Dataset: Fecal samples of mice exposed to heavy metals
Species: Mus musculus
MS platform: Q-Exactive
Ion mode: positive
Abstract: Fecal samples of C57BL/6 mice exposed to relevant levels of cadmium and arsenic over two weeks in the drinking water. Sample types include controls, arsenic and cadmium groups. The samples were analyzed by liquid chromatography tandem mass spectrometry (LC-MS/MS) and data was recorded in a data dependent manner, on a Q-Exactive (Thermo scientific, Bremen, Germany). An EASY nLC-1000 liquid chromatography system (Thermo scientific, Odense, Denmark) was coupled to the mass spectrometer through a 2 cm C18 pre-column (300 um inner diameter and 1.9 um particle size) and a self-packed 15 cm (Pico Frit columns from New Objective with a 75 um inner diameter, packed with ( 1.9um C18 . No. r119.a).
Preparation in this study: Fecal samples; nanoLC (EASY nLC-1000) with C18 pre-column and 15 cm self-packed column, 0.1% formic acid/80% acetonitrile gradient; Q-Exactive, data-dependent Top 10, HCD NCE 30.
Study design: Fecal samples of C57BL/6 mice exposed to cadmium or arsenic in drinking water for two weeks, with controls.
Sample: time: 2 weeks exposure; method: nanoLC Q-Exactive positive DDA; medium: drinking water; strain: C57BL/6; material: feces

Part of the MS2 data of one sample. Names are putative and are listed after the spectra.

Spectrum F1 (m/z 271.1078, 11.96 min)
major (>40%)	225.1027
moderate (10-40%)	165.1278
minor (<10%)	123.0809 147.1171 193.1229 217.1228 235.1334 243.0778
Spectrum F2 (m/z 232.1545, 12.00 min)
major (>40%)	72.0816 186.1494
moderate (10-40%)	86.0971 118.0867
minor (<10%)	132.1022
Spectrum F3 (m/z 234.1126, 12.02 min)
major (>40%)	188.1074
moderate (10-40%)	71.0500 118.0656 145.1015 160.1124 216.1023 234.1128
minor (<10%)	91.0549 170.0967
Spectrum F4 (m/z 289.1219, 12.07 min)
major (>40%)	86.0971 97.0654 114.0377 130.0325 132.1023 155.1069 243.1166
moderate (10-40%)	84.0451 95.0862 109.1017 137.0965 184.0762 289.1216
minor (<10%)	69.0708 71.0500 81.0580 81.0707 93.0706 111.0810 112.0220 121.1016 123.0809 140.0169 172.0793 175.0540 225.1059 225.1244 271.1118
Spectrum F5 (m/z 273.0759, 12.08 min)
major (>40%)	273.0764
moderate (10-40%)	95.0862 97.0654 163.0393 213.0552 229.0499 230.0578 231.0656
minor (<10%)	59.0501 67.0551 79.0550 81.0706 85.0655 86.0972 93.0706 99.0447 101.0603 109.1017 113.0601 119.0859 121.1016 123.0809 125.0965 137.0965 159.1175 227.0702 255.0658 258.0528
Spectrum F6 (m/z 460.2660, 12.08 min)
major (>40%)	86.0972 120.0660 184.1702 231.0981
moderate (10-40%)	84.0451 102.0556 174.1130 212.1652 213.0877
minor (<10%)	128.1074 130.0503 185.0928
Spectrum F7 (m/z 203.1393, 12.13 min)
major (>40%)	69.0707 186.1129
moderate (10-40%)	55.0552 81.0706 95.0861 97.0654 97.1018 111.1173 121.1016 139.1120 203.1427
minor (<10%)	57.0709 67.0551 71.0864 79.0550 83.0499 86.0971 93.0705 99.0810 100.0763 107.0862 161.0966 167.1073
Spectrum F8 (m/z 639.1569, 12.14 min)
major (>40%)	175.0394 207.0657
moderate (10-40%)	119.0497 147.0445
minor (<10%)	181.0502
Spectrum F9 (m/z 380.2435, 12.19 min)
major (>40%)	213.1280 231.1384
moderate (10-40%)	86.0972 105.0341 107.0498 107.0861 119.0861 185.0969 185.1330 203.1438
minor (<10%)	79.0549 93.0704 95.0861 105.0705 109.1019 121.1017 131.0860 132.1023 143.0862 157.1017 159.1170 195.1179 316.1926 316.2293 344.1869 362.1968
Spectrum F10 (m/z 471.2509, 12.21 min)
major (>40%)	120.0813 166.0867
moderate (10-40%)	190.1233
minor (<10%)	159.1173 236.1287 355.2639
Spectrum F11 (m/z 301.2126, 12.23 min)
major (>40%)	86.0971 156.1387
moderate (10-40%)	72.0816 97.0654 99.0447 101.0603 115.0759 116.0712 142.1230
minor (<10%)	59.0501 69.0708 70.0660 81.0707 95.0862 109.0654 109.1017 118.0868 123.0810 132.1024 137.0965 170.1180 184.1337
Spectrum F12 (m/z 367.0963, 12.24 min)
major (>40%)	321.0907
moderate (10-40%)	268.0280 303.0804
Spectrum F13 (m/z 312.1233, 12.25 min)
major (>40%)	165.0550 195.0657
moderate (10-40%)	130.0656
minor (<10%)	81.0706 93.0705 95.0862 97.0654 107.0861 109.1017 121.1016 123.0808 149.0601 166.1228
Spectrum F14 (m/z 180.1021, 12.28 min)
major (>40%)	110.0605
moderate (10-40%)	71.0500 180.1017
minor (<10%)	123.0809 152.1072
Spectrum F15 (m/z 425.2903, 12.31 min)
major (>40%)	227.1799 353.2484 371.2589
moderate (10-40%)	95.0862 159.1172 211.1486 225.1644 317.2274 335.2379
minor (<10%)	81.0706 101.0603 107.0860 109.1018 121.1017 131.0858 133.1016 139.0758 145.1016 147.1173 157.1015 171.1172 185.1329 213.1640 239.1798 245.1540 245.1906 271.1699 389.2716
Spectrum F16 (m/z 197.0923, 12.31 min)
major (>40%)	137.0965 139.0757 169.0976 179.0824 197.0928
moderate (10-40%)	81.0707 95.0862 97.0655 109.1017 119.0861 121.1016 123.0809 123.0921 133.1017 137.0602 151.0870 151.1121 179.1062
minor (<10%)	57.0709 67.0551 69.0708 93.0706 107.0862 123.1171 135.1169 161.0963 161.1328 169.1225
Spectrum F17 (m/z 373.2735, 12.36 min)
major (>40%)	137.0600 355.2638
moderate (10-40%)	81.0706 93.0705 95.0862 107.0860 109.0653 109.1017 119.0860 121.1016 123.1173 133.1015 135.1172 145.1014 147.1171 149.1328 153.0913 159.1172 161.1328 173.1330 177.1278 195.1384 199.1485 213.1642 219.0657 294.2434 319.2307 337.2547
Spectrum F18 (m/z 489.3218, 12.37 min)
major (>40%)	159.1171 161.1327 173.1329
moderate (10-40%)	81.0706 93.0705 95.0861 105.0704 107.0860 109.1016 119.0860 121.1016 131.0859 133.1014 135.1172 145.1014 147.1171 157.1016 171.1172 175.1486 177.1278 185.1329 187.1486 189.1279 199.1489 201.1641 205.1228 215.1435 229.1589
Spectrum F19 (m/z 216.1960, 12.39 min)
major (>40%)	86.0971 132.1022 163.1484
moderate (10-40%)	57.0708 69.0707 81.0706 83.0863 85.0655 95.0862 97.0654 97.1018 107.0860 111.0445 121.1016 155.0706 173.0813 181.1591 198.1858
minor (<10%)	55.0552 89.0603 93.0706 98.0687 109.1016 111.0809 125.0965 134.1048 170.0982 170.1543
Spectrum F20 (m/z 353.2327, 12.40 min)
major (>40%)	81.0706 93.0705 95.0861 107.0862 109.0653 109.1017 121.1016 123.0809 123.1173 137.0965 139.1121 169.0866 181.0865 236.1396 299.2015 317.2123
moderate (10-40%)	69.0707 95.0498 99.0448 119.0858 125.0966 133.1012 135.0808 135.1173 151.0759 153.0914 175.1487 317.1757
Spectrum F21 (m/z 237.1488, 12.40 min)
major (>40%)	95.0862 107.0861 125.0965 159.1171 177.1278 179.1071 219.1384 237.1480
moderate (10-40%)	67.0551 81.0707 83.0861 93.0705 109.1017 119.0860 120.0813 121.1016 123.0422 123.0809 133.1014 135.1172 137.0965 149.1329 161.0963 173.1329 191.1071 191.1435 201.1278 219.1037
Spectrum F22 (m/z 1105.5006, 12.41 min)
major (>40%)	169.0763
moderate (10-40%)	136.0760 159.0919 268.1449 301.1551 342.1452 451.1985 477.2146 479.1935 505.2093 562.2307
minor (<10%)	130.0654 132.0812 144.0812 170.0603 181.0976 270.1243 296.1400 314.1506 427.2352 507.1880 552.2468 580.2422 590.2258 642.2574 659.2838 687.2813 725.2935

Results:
F1 (271.1078): Ion C15H15N2O3+, likely [M+H]+ of C15H14N2O3; structure open.
F2 (232.1545): Level 3: related to the [M+H]+ ion of a known compound, CCCC(NC(=O)CC)C(=O)O, with +C3H6O (+58.0419 Da). (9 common, 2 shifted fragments) That gives C11H21NO4 ([M+H]+). The link is tentative.
F3 (234.1126): Ion C13H16NO3+, likely [M+H]+ of C13H15NO3; structure open.
F4 (289.1219): Ion C12H21N2O4S+, likely [M+H]+ of C12H20N2O4S; structure open. Class: Carboxylic acids and derivatives.
F5 (273.0759): Composition C15H13O5+; not identified further. Estimated probability 0.95.
F6 (460.2660): Composition C21H38N3O8+; not identified further.
F7 (203.1393): Composition C9H19N2O3+; not identified further. Estimated probability 0.93.
F8 (639.1569): Composition C28H31O17+; not identified further. Class: Organooxygen compounds.
F9 (380.2435): Ion C21H34NO5+, likely [M+H]+ of C21H33NO5; structure open.
F10 (471.2509): Composition C26H35N2O6+; not identified further. Class: Carboxylic acids and derivatives. Estimated probability 1.00.
Chance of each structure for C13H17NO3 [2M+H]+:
- Phe-C4:0, CCCC(=O)NC(Cc1ccccc1)C(=O)O 30%
- 2-(2-methylpropanoylamino)-3-phenylpropanoic acid, CC(C)C(=O)NC(Cc1ccccc1)C(=O)O 19%
- something else 51%
F11 (301.2126): Ion C15H29N2O4+, likely [M+H]+ of C15H28N2O4; structure open. Estimated probability 0.99.
Chance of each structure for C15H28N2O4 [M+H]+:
- CCCC(=O)NC(C(=O)NC(C(=O)O)C(C)C)C(C)CC 5%
- CCCC(=O)NC(C(=O)NC(C(=O)O)C(C)CC)C(C)C 5%
- something else 90%
F12 (367.0963): Ion C16H19N2O6S+, likely [M+H]+ of C16H18N2O6S; structure open. Class: Carboxylic acids and derivatives. Estimated probability 0.91.
F13 (312.1233): Composition C18H18NO4+; not identified further.
F14 (180.1021): Ion C10H14NO2+, likely [M+H]+ of C10H13NO2; structure open.
Chance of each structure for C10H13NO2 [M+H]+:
- 2-[[(2S)-oxolan-2-yl]amino]phenol, Oc1ccccc1NC1CCCO1 4%
- N-(4-hydroxyphenyl)butanamide, CCCC(=O)Nc1ccc(O)cc1 4%
- N-(2-hydroxyphenyl)butanamide, CCCC(=O)Nc1ccccc1O 3%
- something else 89%
F15 (425.2903): Ion C24H41O6+, likely [M+H]+ of C24H40O6; structure open. Class: Steroids and steroid derivatives.
Chance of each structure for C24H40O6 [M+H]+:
- CC(CCC(=O)O)C1CCC2C3C(O)C(O)C4CC(O)CCC4(C)C3CC(O)C12C 17%
- CC(CCC(=O)O)C1(O)CCC2C3C(O)CC4CC(O)CCC4(C)C3CC(O)C21C 12%
- CC(CCC(=O)O)C1C(O)CC2C3C(O)CC4CC(O)CCC4(C)C3CC(O)C21C 8%
- 1beta-Hydroxycholic acid, CC(CCC(=O)O)C1CCC2C3C(O)CC4CC(O)CC(O)C4(C)C3CC(O)C12C 8%
- something else 55%
F16 (197.0923): Composition C9H13N2O3+; not identified further. Estimated probability 0.96.
F17 (373.2735): Composition C24H37O3+; not identified further. Class: Steroids and steroid derivatives. Estimated probability 0.99.
F18 (489.3218): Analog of 11-Anhydro-16-oxoalisol A (CC(CC(O)C(O)C(C)(C)O)C1=C2C=CC3C4(C)CCC(=O)C(C)(C)C4CCC3(C)C2(C)CC1=O); mass difference +1.9793, +O -CH2. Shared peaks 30, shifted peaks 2. So [M+H]+ of C29H44O6. The link is tentative.
F19 (216.1960): Composition C12H26NO2+; not identified further. Estimated probability 1.00.
F20 (353.2327): No confident match or formula.
F21 (237.1488): Unknown.
F22 (1105.5006): Ion C56H69N10O14+; neutral C56H68N10O14, RDBE 28; structure open.
